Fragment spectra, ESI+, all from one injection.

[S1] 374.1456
69.0340	10 [C4H5O+]
81.0337	6 [C5H5O+]
85.0287	50 [C4H5O2+]
86.0966	7
87.0079	16 [C3H3O3+]
91.0544	100 [C7H7+]
97.0286	23 [C5H5O2+]
99.0441	9 [C5H7O2+]
105.0183	49 [C3H5O4+]
109.0287	21 [C6H5O2+]
127.0392	44 [C6H7O3+]
145.0499	13 [C6H9O4+]
159.0293	9 [C6H7O5+]
199.0756	4
231.0506	10 [C9H11O7+]
The ion is C16H24NO9+. Confidence 1.00. Retention time: 4.8 min.

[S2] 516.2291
69.0339	15 [C4H5O+]
70.0655	4
72.0813	4
81.0337	11 [C5H5O+]
85.0286	83 [C4H5O2+]
86.0968	23
87.0079	25 [C3H3O3+]
97.0286	51 [C5H5O2+]
99.0441	13 [C5H7O2+]
105.0184	93 [C3H5O4+]
109.0286	42 [C6H5O2+]
116.0705	4
127.0392	100 [C6H7O3+]
141.9781	3
145.0496	41 [C6H9O4+]
159.0287	11 [C6H7O5+]
163.0394	29 [C9H7O3+]
179.0481	3
189.0692	7 [C15H9+]
213.0397	7 [C9H9O6+]
231.0498	28 [C9H11O7+]
249.0608	9 [C9H13O8+]
253.0706	4
262.0534	4
271.0821	4 [C12H15O7+]
302.1523	8
493.8134	4
The ion is C20H38NO14+. Confidence 1.00. Retention time: 4.7 min.

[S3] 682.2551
69.0340	17 [C4H5O+]
73.0288	12 [C3H5O2+]
81.0338	10 [C5H5O+]
85.0287	76 [C4H5O2+]
87.0078	28 [C3H3O3+]
91.8898	7
97.0286	50 [C5H5O2+]
99.0443	13 [C5H7O2+]
105.0185	90 [C3H5O4+]
109.0287	28 [C6H5O2+]
115.0392	5 [C5H7O3+]
115.8475	3
126.0265	3
127.0392	100 [C6H7O3+]
145.0498	42 [C6H9O4+]
147.0284	4
159.0286	11 [C6H7O5+]
189.0395	4 [C7H9O6+]
213.0401	12 [C9H9O6+]
231.0502	44 [C9H11O7+]
249.0615	15 [C9H13O8+]
253.0713	5 [C12H13O6+]
460.5366	4
580.3337	4
C28H44NO18+; most likely C28H40O18 as [M+NH4]+. No structure assigned. Confidence 0.99. Retention time: 4.7 min.

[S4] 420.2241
70.0655	30 [C4H8N+]
85.0286	4 [C4H5O2+]
97.1013	4 [C7H13+]
116.0708	100 [C5H10NO2+]
125.0964	4
212.1650	5 [C12H22NO2+]
240.1597	58 [C13H22NO3+]
258.1703	81 [C13H24NO4+]
C19H34NO9+; most likely C19H33NO9 as [M+H]+. No structure assigned. Confidence 0.92. Retention time: 4.8 min.

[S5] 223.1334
67.0547	10 [C5H7+]
79.0546	9 [C6H7+]
81.0337	15
81.0701	12 [C6H9+]
83.0496	5 [C5H7O+]
85.0650	4 [C5H9O+]
91.0544	9 [C7H7+]
93.0701	9 [C7H9+]
95.0494	13 [C6H7O+]
95.0856	6 [C7H11+]
97.0286	4 [C5H5O2+]
107.0493	8
109.0650	28 [C7H9O+]
109.1012	4
117.0700	8 [C9H9+]
119.0855	5 [C9H11+]
121.0648	6 [C8H9O+]
121.1016	6 [C9H13+]
131.0858	8 [C10H11+]
145.1012	15 [C11H13+]
159.1170	20 [C12H15+]
169.1014	7 [C13H13+]
176.9807	5
177.1274	9 [C12H17O+]
179.1070	6
187.1125	10 [C13H15O+]
205.1224	8 [C13H17O2+]
223.1332	100 [C13H19O3+ precursor]
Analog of Rupestonic acid (C=C(C(=O)O)C1CCC(C)C2CC(=O)C(C)=C2C1); mass difference -26.0157, -C2H2. So [M+H]+ of C13H18O3. The scaffold is a hypothesis. Retention time: 4.6 min.

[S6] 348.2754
60.0449	10 [C2H6NO+]
67.0547	12 [C5H7+]
69.0702	6 [C5H9+]
79.0543	4 [C6H7+]
81.0701	12 [C6H9+]
83.0857	5 [C6H11+]
93.0700	9 [C7H9+]
95.0856	9 [C7H11+]
107.0856	10 [C8H11+]
109.1015	14 [C8H13+]
121.1011	7 [C9H13+]
125.0967	4 [C8H13O+]
133.1013	5 [C10H13+]
135.1173	7 [C10H15+]
137.0957	4 [C9H13O+]
149.1330	5 [C11H17+]
155.1069	20 [C9H15O2+]
159.1177	4 [C12H15+]
170.1536	4 [C10H20NO+]
173.1173	14 [C9H17O3+]
173.1299	4
195.1380	10
268.2632	18 [C17H34NO+]
277.2173	9 [C18H29O2+]
294.2439	9 [C18H32NO2+]
312.2536	17 [C18H34NO3+]
330.2644	29 [C18H36NO4+]
348.2750	100 [C18H38NO5+ precursor]
C18H38NO5+; most likely C18H37NO5 as [M+H]+. No structure assigned. Confidence 0.94. Retention time: 4.7 min.

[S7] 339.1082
81.0338	5 [C5H5O+]
119.0494	4 [C8H7O+]
145.0286	19
147.0443	100 [C9H7O2+]
177.0549	61 [C10H9O3+]
321.0968	6
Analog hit: 3-[4-[(2S,3R,4S,5S,6R)-3,4,5-trihydroxy-6-(hydroxymethyl)oxan-2-yl]oxyphenyl]prop-2-enoic acid | O=C(O)C=Cc1ccc(OC2OC(CO)C(O)C(O)C2O)cc1 | [M+H]+ | delta +12.0000 | +C. Likely C16H18O8, observed as [M+H]+. Treat the relationship as a lead only. Retention time: 4.5 min.

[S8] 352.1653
95.0861	4
120.0810	100 [C8H10N+ phenylalanine immonium]
137.0971	3
146.0612	5 [C9H8NO+]
155.1073	8
175.0872	7 [C10H11N2O+]
188.0709	50 [C11H10NO2+ from *C(Cc1c[nH]c2ccccc12)C(=O)O]
205.0975	32 [C11H13N2O2+ from *NC(Cc1c[nH]c2ccccc12)C(=O)O]
[M+H]+ of H-phe-trp-oh (C20H21N3O3); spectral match. NC(Cc1ccccc1)C(=O)NC(Cc1c[nH]c2ccccc12)C(=O)O. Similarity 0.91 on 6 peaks. Retention time: 4.7 min.

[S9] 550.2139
61.0289	4
69.0340	16 [C4H5O+]
81.0338	12 [C5H5O+]
85.0287	79 [C4H5O2+]
86.0967	4
87.0079	26 [C3H3O3+]
97.0286	32 [C5H5O2+]
99.0444	11 [C5H7O2+]
105.0184	81 [C3H5O4+]
109.0286	33 [C6H5O2+]
127.0392	100 [C6H7O3+]
145.0498	38 [C6H9O4+]
147.0291	3
159.0292	12 [C6H7O5+]
213.0396	10 [C9H9O6+]
231.0503	34 [C9H11O7+]
249.0606	10 [C9H13O8+]
C23H36NO14+; most likely C23H32O14 as [M+NH4]+. No structure assigned. Confidence 0.98. Retention time: 4.8 min.

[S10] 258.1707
55.0548	3
70.0655	41 [C4H8N+]
97.1014	7 [C7H13+]
116.0708	100 [C5H10NO2+]
125.0961	5 [C8H13O+]
212.1648	3
240.1598	36 [C13H22NO3+]
258.1706	23 [C13H24NO4+ precursor]
The ion is C13H24NO4+. Confidence 1.00. Possibly an in-source product of S4. Retention time: 4.8 min.

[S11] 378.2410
72.0812	46 [C4H10N+]
86.0966	100 [C5H12N+]
99.0443	11 [C5H7O2+]
120.0809	14 [C8H10N+]
121.1013	3
166.0870	7 [C9H12NO2+]
181.1226	9 [C11H17O2+]
185.1652	93 [C10H21N2O+]
213.1601	33 [C11H21N2O2+]
219.1503	4 [C13H19N2O+]
265.1550	3
279.1706	4 [C15H23N2O3+]
C20H32N3O4+; most likely C20H31N3O4 as [M+H]+. No structure assigned. Confidence 0.99. Retention time: 4.6 min.
Candidates for C20H31N3O4 [M+H]+, with the chance of each: Ile-Val-Phe, CCC(C)C(N)C(=O)NC(C(=O)NC(Cc1ccccc1)C(=O)O)C(C)C: 44%; Leu-Val-Phe, CC(C)CC(N)C(=O)NC(C(=O)NC(Cc1ccccc1)C(=O)O)C(C)C: 4%; Val-Ile-Phe, CCC(C)C(NC(=O)C(N)C(C)C)C(=O)NC(Cc1ccccc1)C(=O)O: 3%; something else: 49%

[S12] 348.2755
60.0450	100 [C2H6NO+]
67.0547	11 [C5H7+]
79.0547	4 [C6H7+]
81.0702	14 [C6H9+]
91.0544	5 [C7H7+]
93.0700	5 [C7H9+]
95.0857	12 [C7H11+]
107.0863	6 [C8H11+]
109.1014	15 [C8H13+]
121.1012	8 [C9H13+]
123.1173	5 [C9H15+]
125.0965	4
133.1013	10 [C10H13+]
135.1171	11 [C10H15+]
149.1331	9 [C11H17+]
151.1124	4
155.1069	12 [C9H15O2+]
159.1174	7 [C12H15+]
173.1176	11 [C9H17O3+]
195.1383	9
276.2328	7 [C18H30NO+]
277.2167	7 [C18H29O2+]
294.2425	13 [C18H32NO2+]
295.2257	6
312.2533	14 [C18H34NO3+]
319.9019	4
330.2643	36 [C18H36NO4+]
348.2754	92 [C18H38NO5+ precursor]
C18H38NO5+; most likely C18H37NO5 as [M+H]+. No structure assigned. Confidence 0.96. Retention time: 4.9 min.

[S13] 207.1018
67.0547	4 [C5H7+]
69.0340	9 [C4H5O+]
85.0651	3
91.0544	6 [C7H7+]
93.0700	3
95.0857	25 [C7H11+]
105.0699	9 [C8H9+]
107.0856	6 [C8H11+]
115.9644	5
119.0493	3
119.0858	19 [C9H11+]
120.0809	4
121.1013	5 [C9H13+]
123.0804	12 [C8H11O+]
123.1169	4
129.0701	4
133.1012	10 [C10H13+]
143.0857	14 [C11H11+]
147.0806	100 [C10H11O+]
147.1169	6
149.0965	7 [C10H13O+]
161.0964	24 [C11H13O+]
161.1334	4
165.0550	6 [C9H9O3+]
165.0912	6 [C10H13O2+]
189.0913	11 [C12H13O2+]
189.1278	7
207.1017	47 [C12H15O3+ precursor]
The ion is C12H15O3+. Confidence 1.00. Retention time: 4.5 min.

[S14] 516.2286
55.0185	4
69.0339	17 [C4H5O+]
70.0655	6
81.0338	13 [C5H5O+]
85.0286	83 [C4H5O2+]
86.0967	6
87.0078	30 [C3H3O3+]
97.0285	51 [C5H5O2+]
99.0441	14 [C5H7O2+]
105.0184	100 [C3H5O4+]
109.0286	43 [C6H5O2+]
127.0392	100 [C6H7O3+]
145.0497	32 [C6H9O4+]
159.0289	19 [C6H7O5+]
213.0397	9 [C9H9O6+]
231.0505	37 [C9H11O7+]
249.0607	11 [C9H13O8+]
253.0703	4
335.3809	3
369.1496	4
370.1555	7
440.2738	3
459.4845	3
C20H38NO14+; most likely C20H34O14 as [M+NH4]+. No structure assigned. Confidence 0.99. Retention time: 4.6 min.

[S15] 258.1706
70.0655	38 [C4H8N+]
83.0856	3
97.1014	9 [C7H13+]
116.0708	100 [C5H10NO2+]
125.0965	4 [C8H13O+]
212.1649	4 [C12H22NO2+]
240.1598	29 [C13H22NO3+]
258.1703	24 [C13H24NO4+ precursor]
The ion is C13H24NO4+. Confidence 1.00. Retention time: 4.9 min.

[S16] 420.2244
70.0656	13 [C4H8N+]
97.1014	5 [C7H13+]
116.0708	44 [C5H10NO2+]
125.0963	4 [C8H13O+]
240.1598	100 [C13H22NO3+]
258.1711	4
C19H34NO9+; most likely C19H33NO9 as [M+H]+. No structure assigned. Likely class: Fatty Acyls. Confidence 0.95. Retention time: 4.5 min.

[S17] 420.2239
70.0655	14 [C4H8N+]
97.1014	7 [C7H13+]
116.0708	45 [C5H10NO2+]
125.0961	5 [C8H13O+]
240.1598	100 [C13H22NO3+]
258.1702	7 [C13H24NO4+]
C19H34NO9+; most likely C19H33NO9 as [M+H]+. No structure assigned. Confidence 0.95. Retention time: 4.6 min.

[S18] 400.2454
95.0605	34 [C5H7N2+]
112.0871	26 [C5H10N3+]
220.1813	7 [C13H22N3+]
238.1918	100 [C13H24N3O+]
400.2453	20 [C19H34N3O6+ precursor]
C19H34N3O6+; most likely C19H33N3O6 as [M+H]+. No structure assigned. Confidence 0.93. Retention time: 4.6 min.
Candidates for C19H33N3O6 [M+H]+, with the chance of each: CCCCCCCC(=O)NCCc1cncn1C1OC(CO)C(O)C(O)C1O (in silico): 18%; something else: 82%

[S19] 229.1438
67.0547	26 [C5H7+]
69.0703	77 [C5H9+]
71.0496	10 [C4H7O+]
73.0653	7 [C4H9O+]
79.0545	16 [C6H7+]
91.0544	15 [C7H7+]
93.0700	9 [C7H9+]
95.0493	26 [C6H7O+]
97.0650	38 [C6H9O+]
105.0699	12 [C8H9+]
113.0598	26 [C6H9O2+]
115.0754	14 [C6H11O2+]
119.0857	13 [C9H11+]
123.0442	55 [C7H7O2+]
131.0858	8 [C10H11+]
133.1014	31 [C10H13+]
147.1170	40 [C11H15+]
151.0758	11 [C9H11O2+]
151.1120	5 [C10H15O+]
157.1015	27 [C12H13+]
159.0657	7 [C7H11O4+]
163.9406	5
165.1276	21 [C11H17O+]
169.0862	7 [C9H13O3+]
175.1120	39 [C12H15O+]
193.1226	52 [C12H17O2+]
211.1332	100 [C12H19O3+]
229.1414	17 [C12H21O4+ precursor]
The ion is C12H21O4+. Confidence 1.00. Retention time: 4.7 min.

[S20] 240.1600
55.0548	6 [C4H7+]
70.0656	34 [C4H8N+]
97.1014	21 [C7H13+]
107.0859	3 [C8H11+]
116.0708	100 [C5H10NO2+]
125.0965	9 [C8H13O+]
194.1540	4 [C12H20NO+]
240.1598	68 [C13H22NO3+ precursor]
Level 3: related to the [M+H-H2O]+ ion of 3-hydroxylauroyl proline, CCCCCCCCCC(O)CC(=O)N1CCCC1C(=O)O, with -C4H8 (-56.0626 Da). Ion formula C13H22NO3+. The link is tentative. Co-elutes with S16, which gives this ion as a fragment: possibly formed in the source. Retention time: 4.5 min.

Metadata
MS platform: Q Exactive
Material: Tomato
Method: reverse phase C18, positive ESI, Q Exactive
Extract: methanol-water 1:1
Study: Burger ingredients common human diet
Keywords: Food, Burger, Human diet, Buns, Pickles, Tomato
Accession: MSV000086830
